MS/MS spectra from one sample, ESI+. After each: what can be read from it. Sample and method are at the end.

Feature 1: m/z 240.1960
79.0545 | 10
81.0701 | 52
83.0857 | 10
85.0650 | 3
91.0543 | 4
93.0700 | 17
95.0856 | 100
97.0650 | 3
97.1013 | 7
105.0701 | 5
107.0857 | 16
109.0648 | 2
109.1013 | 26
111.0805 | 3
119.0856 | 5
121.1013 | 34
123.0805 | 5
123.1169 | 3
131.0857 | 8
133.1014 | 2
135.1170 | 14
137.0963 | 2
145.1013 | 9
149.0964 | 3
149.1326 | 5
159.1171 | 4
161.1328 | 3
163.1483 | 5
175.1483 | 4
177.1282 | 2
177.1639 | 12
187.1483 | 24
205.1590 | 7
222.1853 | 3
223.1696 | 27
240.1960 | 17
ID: Ion formula C14H26NO2+; adduct and structure open. Estimated probability 0.99. Observed at 502 s.
Peaks:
  240.1960 precursor
  223.1696 C14H23O2+
  205.1590 C14H21O+
  187.1483 C14H19+
  177.1639 C13H21+
  163.1483 C12H19+
  149.1326 C11H17+
  145.1013 C11H13+
  135.1170 C10H15+
  131.0857 C10H11+
  123.0805 C8H11O+
  121.1013 C9H13+
  119.0856 C9H11+
  109.1013 C8H13+
  107.0857 C8H11+
  105.0701 C8H9+
  97.1013 C7H13+
  95.0856 C7H11+
  93.0700 C7H9+
  83.0857 C6H11+
  81.0701 C6H9+
  79.0545 C6H7+

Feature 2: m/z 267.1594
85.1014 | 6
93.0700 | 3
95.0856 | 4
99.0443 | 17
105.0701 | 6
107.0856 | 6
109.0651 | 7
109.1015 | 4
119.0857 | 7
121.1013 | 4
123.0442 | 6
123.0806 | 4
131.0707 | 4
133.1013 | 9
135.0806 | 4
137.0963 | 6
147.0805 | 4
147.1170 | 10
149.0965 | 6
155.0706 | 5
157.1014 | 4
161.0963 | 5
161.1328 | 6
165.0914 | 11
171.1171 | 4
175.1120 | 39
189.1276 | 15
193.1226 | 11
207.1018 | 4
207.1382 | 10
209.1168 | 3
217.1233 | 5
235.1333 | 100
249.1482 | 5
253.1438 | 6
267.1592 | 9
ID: C15H23O4+; most likely C15H22O4 as [M+H]+. No structure assigned. Estimated probability 0.90. Observed at 514 s.
Peaks:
  267.1592 precursor
  253.1438 C14H21O4+
  249.1482 C15H21O3+
  235.1333 C14H19O3+
  217.1233 C14H17O2+
  207.1382 C13H19O2+
  193.1226 C12H17O2+
  189.1276 C13H17O+
  175.1120 C12H15O+
  171.1171 C13H15+
  165.0914 C10H13O2+
  161.1328 C12H17+
  161.0963 C11H13O+
  155.0706 C8H11O3+
  149.0965 C10H13O+
  147.1170 C11H15+
  147.0805 C10H11O+
  137.0963 C9H13O+
  133.1013 C10H13+
  123.0442 C7H7O2+
  119.0857 C9H11+
  109.1015 C8H13+
  109.0651 C7H9O+
  107.0856 C8H11+
  105.0701 C8H9+
  99.0443 C5H7O2+
  85.1014 C6H13+

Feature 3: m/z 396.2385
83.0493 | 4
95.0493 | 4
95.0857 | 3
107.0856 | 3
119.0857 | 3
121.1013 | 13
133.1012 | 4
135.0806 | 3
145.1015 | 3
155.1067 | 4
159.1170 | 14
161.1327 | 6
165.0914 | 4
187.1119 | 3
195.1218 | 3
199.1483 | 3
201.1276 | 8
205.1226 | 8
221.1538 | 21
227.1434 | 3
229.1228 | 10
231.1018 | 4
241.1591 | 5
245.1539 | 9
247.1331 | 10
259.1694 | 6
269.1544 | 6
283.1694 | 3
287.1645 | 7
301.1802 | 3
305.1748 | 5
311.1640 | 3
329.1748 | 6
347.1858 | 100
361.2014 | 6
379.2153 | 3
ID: C21H34NO6+; most likely C21H30O6 as [M+NH4]+. No structure assigned. Estimated probability 0.98. Observed at 509 s.
Peaks:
  361.2014 C21H29O5+
  347.1858 C20H27O5+
  329.1748 C20H25O4+
  305.1748 C18H25O4+
  287.1645 C18H23O3+
  269.1544 C18H21O2+
  259.1694 C17H23O2+
  247.1331 C15H19O3+
  245.1539 C16H21O2+
  221.1538 C14H21O2+
  205.1226 C13H17O2+
  201.1276 C14H17O+
  165.0914 C10H13O2+
  161.1327 C12H17+
  159.1170 C12H15+
  133.1012 C10H13+
  121.1013 C9H13+
  83.0493 C5H7O+

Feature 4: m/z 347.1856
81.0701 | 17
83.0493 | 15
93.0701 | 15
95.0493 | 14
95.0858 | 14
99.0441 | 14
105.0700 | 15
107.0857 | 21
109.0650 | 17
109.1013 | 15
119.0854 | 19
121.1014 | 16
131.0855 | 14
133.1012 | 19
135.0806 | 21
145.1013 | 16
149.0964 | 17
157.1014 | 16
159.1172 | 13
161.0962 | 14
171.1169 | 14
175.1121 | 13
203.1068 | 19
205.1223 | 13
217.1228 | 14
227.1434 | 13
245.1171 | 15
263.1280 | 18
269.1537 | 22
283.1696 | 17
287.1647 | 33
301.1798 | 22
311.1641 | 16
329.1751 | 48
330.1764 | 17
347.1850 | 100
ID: Ion formula C20H27O5+; adduct and structure open. Estimated probability 1.00. Observed at 494 s.
Peaks:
  347.1850 precursor
  329.1751 C20H25O4+
  311.1641 C20H23O3+
  301.1798 C19H25O3+
  287.1647 C18H23O3+
  283.1696 C19H23O2+
  269.1537 C18H21O2+
  263.1280 C15H19O4+
  245.1171 C15H17O3+
  227.1434 C16H19O+
  217.1228 C14H17O2+
  205.1223 C13H17O2+
  203.1068 C13H15O2+
  175.1121 C12H15O+
  171.1169 C13H15+
  161.0962 C11H13O+
  159.1172 C12H15+
  157.1014 C12H13+
  149.0964 C10H13O+
  145.1013 C11H13+
  135.0806 C9H11O+
  133.1012 C10H13+
  131.0855 C10H11+
  121.1014 C9H13+
  119.0854 C9H11+
  109.1013 C8H13+
  109.0650 C7H9O+
  107.0857 C8H11+
  105.0700 C8H9+
  99.0441 C5H7O2+
  95.0858 C7H11+
  95.0493 C6H7O+
  93.0701 C7H9+
  83.0493 C5H7O+
  81.0701 C6H9+

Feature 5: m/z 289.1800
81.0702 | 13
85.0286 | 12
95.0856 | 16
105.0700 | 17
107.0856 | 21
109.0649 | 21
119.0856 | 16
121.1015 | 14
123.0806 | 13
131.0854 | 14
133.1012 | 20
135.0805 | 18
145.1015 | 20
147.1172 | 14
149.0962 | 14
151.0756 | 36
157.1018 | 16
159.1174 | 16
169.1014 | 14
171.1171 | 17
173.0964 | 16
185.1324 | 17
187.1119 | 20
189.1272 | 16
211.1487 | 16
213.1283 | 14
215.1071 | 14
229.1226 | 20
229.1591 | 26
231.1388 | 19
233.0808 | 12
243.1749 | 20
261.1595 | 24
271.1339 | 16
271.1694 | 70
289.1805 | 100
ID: Ion formula C18H25O3+; adduct and structure open. Estimated probability 1.00. Observed at 519 s.
Peaks:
  289.1805 precursor
  271.1694 C18H23O2+
  243.1749 C17H23O+
  231.1388 C15H19O2+
  229.1591 C16H21O+
  229.1226 C15H17O2+
  215.1071 C14H15O2+
  213.1283 C15H17O+
  211.1487 C16H19+
  189.1272 C13H17O+
  187.1119 C13H15O+
  185.1324 C14H17+
  173.0964 C12H13O+
  171.1171 C13H15+
  169.1014 C13H13+
  159.1174 C12H15+
  157.1018 C12H13+
  151.0756 C9H11O2+
  149.0962 C10H13O+
  147.1172 C11H15+
  145.1015 C11H13+
  135.0805 C9H11O+
  133.1012 C10H13+
  131.0854 C10H11+
  123.0806 C8H11O+
  121.1015 C9H13+
  119.0856 C9H11+
  109.0649 C7H9O+
  107.0856 C8H11+
  105.0700 C8H9+
  95.0856 C7H11+
  85.0286 C4H5O2+
  81.0702 C6H9+

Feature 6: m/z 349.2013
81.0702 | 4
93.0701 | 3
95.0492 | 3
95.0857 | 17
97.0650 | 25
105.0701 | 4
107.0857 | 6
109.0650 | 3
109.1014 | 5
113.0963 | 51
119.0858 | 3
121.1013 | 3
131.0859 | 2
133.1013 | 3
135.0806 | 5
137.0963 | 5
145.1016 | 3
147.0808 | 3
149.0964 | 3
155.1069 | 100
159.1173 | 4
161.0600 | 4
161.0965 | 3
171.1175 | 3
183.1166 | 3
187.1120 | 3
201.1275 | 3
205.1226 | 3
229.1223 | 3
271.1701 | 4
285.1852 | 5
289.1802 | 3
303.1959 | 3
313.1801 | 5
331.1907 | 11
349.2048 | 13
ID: Ion formula C20H29O5+; adduct and structure open. Estimated probability 1.00. Observed at 521 s.
Peaks:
  349.2048 precursor
  331.1907 C20H27O4+
  313.1801 C20H25O3+
  285.1852 C19H25O2+
  155.1069 C9H15O2+
  137.0963 C9H13O+
  135.0806 C9H11O+
  113.0963 C7H13O+
  109.1014 C8H13+
  107.0857 C8H11+
  97.0650 C6H9O+
  95.0857 C7H11+

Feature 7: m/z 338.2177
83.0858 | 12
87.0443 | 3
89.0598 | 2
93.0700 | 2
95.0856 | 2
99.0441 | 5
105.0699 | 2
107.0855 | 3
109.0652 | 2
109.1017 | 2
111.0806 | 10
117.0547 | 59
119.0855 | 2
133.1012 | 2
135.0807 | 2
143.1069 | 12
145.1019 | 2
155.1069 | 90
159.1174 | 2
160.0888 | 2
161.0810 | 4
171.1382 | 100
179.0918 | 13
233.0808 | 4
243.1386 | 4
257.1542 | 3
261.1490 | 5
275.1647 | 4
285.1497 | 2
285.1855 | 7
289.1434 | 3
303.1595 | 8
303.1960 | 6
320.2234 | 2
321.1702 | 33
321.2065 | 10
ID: C15H32NO7+; most likely C15H28O7 as [M+NH4]+. No structure assigned. Estimated probability 0.96. Observed at 517 s.
Peaks:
  179.0918 C7H15O5+
  171.1382 C10H19O2+
  155.1069 C9H15O2+
  143.1069 C8H15O2+
  117.0547 C5H9O3+
  111.0806 C7H11O+
  99.0441 C5H7O2+
  83.0858 C6H11+

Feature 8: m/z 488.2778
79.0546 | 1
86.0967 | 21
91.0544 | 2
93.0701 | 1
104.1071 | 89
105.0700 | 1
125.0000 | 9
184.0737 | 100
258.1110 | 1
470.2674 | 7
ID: [M+H]+ of LPC 16:4, C24H42NO7P (rule-based lipid annotation). The chain is known only by its carbons and double bonds. Observed at 510 s.
Peaks:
  470.2674 C24H41NO6P+
  184.0737 C5H15NO4P+
  125.0000 C2H6O4P+
  104.1071 C5H14NO+
  86.0967 C5H12N+

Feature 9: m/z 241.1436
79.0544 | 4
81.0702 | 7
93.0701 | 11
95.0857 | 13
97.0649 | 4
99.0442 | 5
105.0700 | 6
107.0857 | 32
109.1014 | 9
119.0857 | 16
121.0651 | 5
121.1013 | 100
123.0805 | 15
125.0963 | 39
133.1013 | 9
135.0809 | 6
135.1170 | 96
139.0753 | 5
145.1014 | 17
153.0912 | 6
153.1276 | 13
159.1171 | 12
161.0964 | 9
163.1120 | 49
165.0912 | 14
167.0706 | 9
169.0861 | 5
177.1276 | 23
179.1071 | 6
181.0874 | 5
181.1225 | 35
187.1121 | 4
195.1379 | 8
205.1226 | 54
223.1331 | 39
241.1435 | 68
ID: C13H21O4+; most likely C13H20O4 as [M+H]+. No structure assigned. Estimated probability 0.96. Observed at 497 s.
Peaks:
  241.1435 precursor
  223.1331 C13H19O3+
  205.1226 C13H17O2+
  195.1379 C12H19O2+
  187.1121 C13H15O+
  181.1225 C11H17O2+
  179.1071 C11H15O2+
  177.1276 C12H17O+
  169.0861 C9H13O3+
  167.0706 C9H11O3+
  165.0912 C10H13O2+
  163.1120 C11H15O+
  161.0964 C11H13O+
  159.1171 C12H15+
  153.1276 C10H17O+
  153.0912 C9H13O2+
  145.1014 C11H13+
  139.0753 C8H11O2+
  135.1170 C10H15+
  135.0809 C9H11O+
  133.1013 C10H13+
  125.0963 C8H13O+
  123.0805 C8H11O+
  121.1013 C9H13+
  121.0651 C8H9O+
  119.0857 C9H11+
  109.1014 C8H13+
  107.0857 C8H11+
  105.0700 C8H9+
  99.0442 C5H7O2+
  97.0649 C6H9O+
  95.0857 C7H11+
  93.0701 C7H9+
  81.0702 C6H9+
  79.0544 C6H7+

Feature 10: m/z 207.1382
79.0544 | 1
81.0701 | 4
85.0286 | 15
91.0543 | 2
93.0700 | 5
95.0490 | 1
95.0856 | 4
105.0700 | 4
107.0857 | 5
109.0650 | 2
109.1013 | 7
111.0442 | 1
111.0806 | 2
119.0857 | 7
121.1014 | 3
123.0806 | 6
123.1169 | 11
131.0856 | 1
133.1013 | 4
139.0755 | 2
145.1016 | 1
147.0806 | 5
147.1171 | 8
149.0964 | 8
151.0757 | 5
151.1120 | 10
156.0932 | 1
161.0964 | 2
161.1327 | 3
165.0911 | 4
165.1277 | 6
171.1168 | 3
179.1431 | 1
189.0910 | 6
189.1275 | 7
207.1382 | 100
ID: Ion formula C13H19O2+; adduct and structure open. Estimated probability 0.99. Observed at 498 s.
Peaks:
  207.1382 precursor
  189.1275 C13H17O+
  179.1431 C12H19O+
  171.1168 C13H15+
  165.1277 C11H17O+
  165.0911 C10H13O2+
  161.1327 C12H17+
  161.0964 C11H13O+
  151.1120 C10H15O+
  151.0757 C9H11O2+
  149.0964 C10H13O+
  147.1171 C11H15+
  147.0806 C10H11O+
  145.1016 C11H13+
  139.0755 C8H11O2+
  133.1013 C10H13+
  131.0856 C10H11+
  123.1169 C9H15+
  123.0806 C8H11O+
  121.1014 C9H13+
  119.0857 C9H11+
  111.0806 C7H11O+
  111.0442 C6H7O2+
  109.1013 C8H13+
  109.0650 C7H9O+
  107.0857 C8H11+
  105.0700 C8H9+
  95.0856 C7H11+
  95.0490 C6H7O+
  93.0700 C7H9+
  91.0543 C7H7+
  85.0286 C4H5O2+
  81.0701 C6H9+
  79.0544 C6H7+

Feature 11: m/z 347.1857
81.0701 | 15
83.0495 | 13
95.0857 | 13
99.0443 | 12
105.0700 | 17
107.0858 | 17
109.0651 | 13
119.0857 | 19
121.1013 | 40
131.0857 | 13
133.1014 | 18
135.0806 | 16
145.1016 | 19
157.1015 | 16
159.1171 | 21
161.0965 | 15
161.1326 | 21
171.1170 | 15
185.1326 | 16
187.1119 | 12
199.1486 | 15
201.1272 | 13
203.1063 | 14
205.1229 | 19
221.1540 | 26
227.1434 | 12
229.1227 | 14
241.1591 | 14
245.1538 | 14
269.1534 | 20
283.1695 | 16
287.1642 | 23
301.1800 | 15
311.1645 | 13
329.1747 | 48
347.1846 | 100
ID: Ion formula C20H27O5+; adduct and structure open. Estimated probability 1.00. Observed at 509 s.
Peaks:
  347.1846 precursor
  329.1747 C20H25O4+
  311.1645 C20H23O3+
  301.1800 C19H25O3+
  287.1642 C18H23O3+
  283.1695 C19H23O2+
  269.1534 C18H21O2+
  245.1538 C16H21O2+
  241.1591 C17H21O+
  229.1227 C15H17O2+
  227.1434 C16H19O+
  221.1540 C14H21O2+
  205.1229 C13H17O2+
  203.1063 C13H15O2+
  201.1272 C14H17O+
  199.1486 C15H19+
  187.1119 C13H15O+
  185.1326 C14H17+
  171.1170 C13H15+
  161.1326 C12H17+
  161.0965 C11H13O+
  159.1171 C12H15+
  157.1015 C12H13+
  145.1016 C11H13+
  135.0806 C9H11O+
  133.1014 C10H13+
  131.0857 C10H11+
  121.1013 C9H13+
  119.0857 C9H11+
  109.0651 C7H9O+
  107.0858 C8H11+
  105.0700 C8H9+
  99.0443 C5H7O2+
  95.0857 C7H11+
  83.0495 C5H7O+
  81.0701 C6H9+

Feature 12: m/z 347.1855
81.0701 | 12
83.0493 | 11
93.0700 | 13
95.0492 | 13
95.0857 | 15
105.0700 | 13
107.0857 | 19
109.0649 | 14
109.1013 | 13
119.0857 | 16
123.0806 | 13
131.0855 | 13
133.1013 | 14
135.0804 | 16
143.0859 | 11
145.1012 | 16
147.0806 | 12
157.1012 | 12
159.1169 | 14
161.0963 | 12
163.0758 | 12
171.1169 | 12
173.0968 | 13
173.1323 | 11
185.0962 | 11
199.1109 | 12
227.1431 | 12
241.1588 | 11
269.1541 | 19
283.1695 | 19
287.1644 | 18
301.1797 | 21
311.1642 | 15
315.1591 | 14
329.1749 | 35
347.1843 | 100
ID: Ion formula C20H27O5+; adduct and structure open. Estimated probability 0.99. Observed at 501 s.
Peaks:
  347.1843 precursor
  329.1749 C20H25O4+
  315.1591 C19H23O4+
  311.1642 C20H23O3+
  301.1797 C19H25O3+
  287.1644 C18H23O3+
  283.1695 C19H23O2+
  269.1541 C18H21O2+
  241.1588 C17H21O+
  227.1431 C16H19O+
  185.0962 C13H13O+
  173.1323 C13H17+
  173.0968 C12H13O+
  171.1169 C13H15+
  163.0758 C10H11O2+
  161.0963 C11H13O+
  159.1169 C12H15+
  157.1012 C12H13+
  147.0806 C10H11O+
  145.1012 C11H13+
  143.0859 C11H11+
  135.0804 C9H11O+
  133.1013 C10H13+
  131.0855 C10H11+
  123.0806 C8H11O+
  119.0857 C9H11+
  109.1013 C8H13+
  109.0649 C7H9O+
  107.0857 C8H11+
  105.0700 C8H9+
  95.0857 C7H11+
  95.0492 C6H7O+
  93.0700 C7H9+
  83.0493 C5H7O+
  81.0701 C6H9+

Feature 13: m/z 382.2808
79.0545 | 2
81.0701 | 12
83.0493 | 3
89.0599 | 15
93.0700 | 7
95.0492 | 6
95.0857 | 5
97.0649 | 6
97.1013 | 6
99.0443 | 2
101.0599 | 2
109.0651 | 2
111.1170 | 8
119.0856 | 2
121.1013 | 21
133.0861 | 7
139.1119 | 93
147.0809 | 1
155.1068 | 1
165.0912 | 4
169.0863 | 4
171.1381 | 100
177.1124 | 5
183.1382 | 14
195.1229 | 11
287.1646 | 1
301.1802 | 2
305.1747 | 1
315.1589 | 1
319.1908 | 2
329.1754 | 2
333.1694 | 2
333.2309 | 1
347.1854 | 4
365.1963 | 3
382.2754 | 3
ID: C18H40NO7+; most likely C18H36O7 as [M+NH4]+. No structure assigned. Estimated probability 0.98. Observed at 509 s.
Peaks:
  195.1229 C8H19O5+
  183.1382 C11H19O2+
  177.1124 C8H17O4+
  171.1381 C10H19O2+
  139.1119 C9H15O+
  133.0861 C6H13O3+
  121.1013 C9H13+
  111.1170 C8H15+
  97.1013 C7H13+
  97.0649 C6H9O+
  95.0857 C7H11+
  95.0492 C6H7O+
  93.0700 C7H9+
  89.0599 C4H9O2+
  81.0701 C6H9+

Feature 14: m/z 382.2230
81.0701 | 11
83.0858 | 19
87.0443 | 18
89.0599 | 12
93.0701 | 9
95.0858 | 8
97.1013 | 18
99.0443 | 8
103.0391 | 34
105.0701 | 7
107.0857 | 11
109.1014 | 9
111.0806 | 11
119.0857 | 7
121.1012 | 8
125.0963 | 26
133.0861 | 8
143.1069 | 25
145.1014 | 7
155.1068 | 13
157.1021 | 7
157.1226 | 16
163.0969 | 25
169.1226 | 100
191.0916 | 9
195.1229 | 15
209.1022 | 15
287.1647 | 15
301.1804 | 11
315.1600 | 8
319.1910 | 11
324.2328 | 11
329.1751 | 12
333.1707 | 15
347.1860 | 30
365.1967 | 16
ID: C20H32NO6+; most likely C20H28O6 as [M+NH4]+. No structure assigned. Estimated probability 0.98. Observed at 491 s.
Peaks:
  365.1967 C20H29O6+
  347.1860 C20H27O5+
  333.1707 C19H25O5+
  329.1751 C20H25O4+
  319.1910 C19H27O4+
  315.1600 C19H23O4+
  301.1804 C19H25O3+
  287.1647 C18H23O3+
  209.1022 C8H17O6+
  195.1229 C8H19O5+
  191.0916 C8H15O5+
  169.1226 C10H17O2+
  163.0969 C7H15O4+
  157.1226 C9H17O2+
  157.1021 C12H13+
  155.1068 C9H15O2+
  145.1014 C11H13+
  143.1069 C8H15O2+
  133.0861 C6H13O3+
  125.0963 C8H13O+
  121.1012 C9H13+
  119.0857 C9H11+
  111.0806 C7H11O+
  109.1014 C8H13+
  107.0857 C8H11+
  105.0701 C8H9+
  103.0391 C4H7O3+
  99.0443 C5H7O2+
  97.1013 C7H13+
  95.0858 C7H11+
  93.0701 C7H9+
  89.0599 C4H9O2+
  87.0443 C4H7O2+
  83.0858 C6H11+
  81.0701 C6H9+

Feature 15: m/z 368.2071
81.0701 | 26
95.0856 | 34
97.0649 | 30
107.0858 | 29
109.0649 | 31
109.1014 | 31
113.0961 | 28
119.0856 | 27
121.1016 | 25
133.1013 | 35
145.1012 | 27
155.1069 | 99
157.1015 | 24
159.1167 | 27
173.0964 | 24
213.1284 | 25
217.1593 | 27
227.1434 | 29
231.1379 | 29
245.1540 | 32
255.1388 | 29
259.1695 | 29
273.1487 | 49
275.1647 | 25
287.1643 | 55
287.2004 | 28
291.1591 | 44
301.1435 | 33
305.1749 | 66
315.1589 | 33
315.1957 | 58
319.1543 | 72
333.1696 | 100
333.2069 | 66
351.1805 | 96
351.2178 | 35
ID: C19H30NO6+; most likely C19H26O6 as [M+NH4]+. No structure assigned. Estimated probability 0.92. Observed at 492 s.
Peaks:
  351.1805 C19H27O6+
  333.1696 C19H25O5+
  319.1543 C18H23O5+
  315.1589 C19H23O4+
  305.1749 C18H25O4+
  301.1435 C18H21O4+
  291.1591 C17H23O4+
  287.1643 C18H23O3+
  275.1647 C17H23O3+
  273.1487 C17H21O3+
  259.1695 C17H23O2+
  255.1388 C17H19O2+
  245.1540 C16H21O2+
  231.1379 C15H19O2+
  227.1434 C16H19O+
  217.1593 C15H21O+
  173.0964 C12H13O+
  159.1167 C12H15+
  157.1015 C12H13+
  155.1069 C9H15O2+
  145.1012 C11H13+
  133.1013 C10H13+
  121.1016 C9H13+
  119.0856 C9H11+
  113.0961 C7H13O+
  109.1014 C8H13+
  109.0649 C7H9O+
  107.0858 C8H11+
  97.0649 C6H9O+
  95.0856 C7H11+
  81.0701 C6H9+

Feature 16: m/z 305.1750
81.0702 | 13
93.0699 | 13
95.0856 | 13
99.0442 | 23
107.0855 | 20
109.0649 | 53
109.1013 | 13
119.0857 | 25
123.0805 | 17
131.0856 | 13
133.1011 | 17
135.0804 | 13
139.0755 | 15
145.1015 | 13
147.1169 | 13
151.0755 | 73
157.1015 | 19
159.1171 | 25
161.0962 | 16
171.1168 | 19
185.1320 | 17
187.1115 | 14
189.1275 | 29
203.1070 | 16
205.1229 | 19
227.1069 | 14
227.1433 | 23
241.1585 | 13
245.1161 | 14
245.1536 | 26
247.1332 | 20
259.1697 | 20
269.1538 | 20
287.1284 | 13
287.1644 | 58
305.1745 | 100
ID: Ion formula C18H25O4+; adduct and structure open. Estimated probability 1.00. Observed at 494 s.
Peaks:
  305.1745 precursor
  287.1644 C18H23O3+
  269.1538 C18H21O2+
  259.1697 C17H23O2+
  247.1332 C15H19O3+
  245.1536 C16H21O2+
  241.1585 C17H21O+
  227.1433 C16H19O+
  227.1069 C15H15O2+
  205.1229 C13H17O2+
  203.1070 C13H15O2+
  189.1275 C13H17O+
  187.1115 C13H15O+
  185.1320 C14H17+
  171.1168 C13H15+
  161.0962 C11H13O+
  159.1171 C12H15+
  157.1015 C12H13+
  151.0755 C9H11O2+
  147.1169 C11H15+
  145.1015 C11H13+
  139.0755 C8H11O2+
  135.0804 C9H11O+
  133.1011 C10H13+
  131.0856 C10H11+
  123.0805 C8H11O+
  119.0857 C9H11+
  109.1013 C8H13+
  109.0649 C7H9O+
  107.0855 C8H11+
  99.0442 C5H7O2+
  95.0856 C7H11+
  93.0699 C7H9+
  81.0702 C6H9+

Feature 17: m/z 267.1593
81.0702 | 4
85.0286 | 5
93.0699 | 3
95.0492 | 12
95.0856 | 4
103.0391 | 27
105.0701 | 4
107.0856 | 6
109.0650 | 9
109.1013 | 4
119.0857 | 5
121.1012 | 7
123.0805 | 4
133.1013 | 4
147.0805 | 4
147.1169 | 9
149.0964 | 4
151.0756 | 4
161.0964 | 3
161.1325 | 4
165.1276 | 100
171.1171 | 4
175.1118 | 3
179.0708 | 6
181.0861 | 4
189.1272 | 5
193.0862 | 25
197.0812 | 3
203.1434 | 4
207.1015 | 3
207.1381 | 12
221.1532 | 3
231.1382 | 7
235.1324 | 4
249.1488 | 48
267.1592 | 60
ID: Ion formula C15H23O4+; adduct and structure open. Estimated probability 1.00. Observed at 507 s.
Peaks:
  267.1592 precursor
  249.1488 C15H21O3+
  231.1382 C15H19O2+
  207.1381 C13H19O2+
  203.1434 C14H19O+
  193.0862 C11H13O3+
  189.1272 C13H17O+
  179.0708 C10H11O3+
  165.1276 C11H17O+
  147.1169 C11H15+
  147.0805 C10H11O+
  121.1012 C9H13+
  119.0857 C9H11+
  109.1013 C8H13+
  109.0650 C7H9O+
  107.0856 C8H11+
  103.0391 C4H7O3+
  95.0856 C7H11+
  95.0492 C6H7O+
  85.0286 C4H5O2+

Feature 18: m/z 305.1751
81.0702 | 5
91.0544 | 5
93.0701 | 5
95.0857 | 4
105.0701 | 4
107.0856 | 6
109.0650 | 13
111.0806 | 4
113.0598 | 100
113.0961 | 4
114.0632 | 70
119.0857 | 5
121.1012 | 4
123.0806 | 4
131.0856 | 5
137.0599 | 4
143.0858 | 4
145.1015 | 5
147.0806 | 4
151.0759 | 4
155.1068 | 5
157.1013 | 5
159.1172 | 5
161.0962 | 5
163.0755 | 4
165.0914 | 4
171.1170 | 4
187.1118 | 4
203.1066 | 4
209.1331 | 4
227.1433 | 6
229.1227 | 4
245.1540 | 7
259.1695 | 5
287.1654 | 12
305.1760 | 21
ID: Ion formula C18H25O4+; adduct and structure open. Estimated probability 0.99. Observed at 512 s.
Peaks:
  305.1760 precursor
  287.1654 C18H23O3+
  259.1695 C17H23O2+
  245.1540 C16H21O2+
  229.1227 C15H17O2+
  227.1433 C16H19O+
  209.1331 C16H17+
  187.1118 C13H15O+
  171.1170 C13H15+
  161.0962 C11H13O+
  159.1172 C12H15+
  157.1013 C12H13+
  155.1068 C9H15O2+
  145.1015 C11H13+
  137.0599 C8H9O2+
  131.0856 C10H11+
  119.0857 C9H11+
  113.0598 C6H9O2+
  109.0650 C7H9O+
  107.0856 C8H11+
  93.0701 C7H9+
  91.0544 C7H7+
  81.0702 C6H9+

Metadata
Source given for the study: Ocean Environmental Samples
Acquired on: Q Exactive
Method: Q Exactive
Title: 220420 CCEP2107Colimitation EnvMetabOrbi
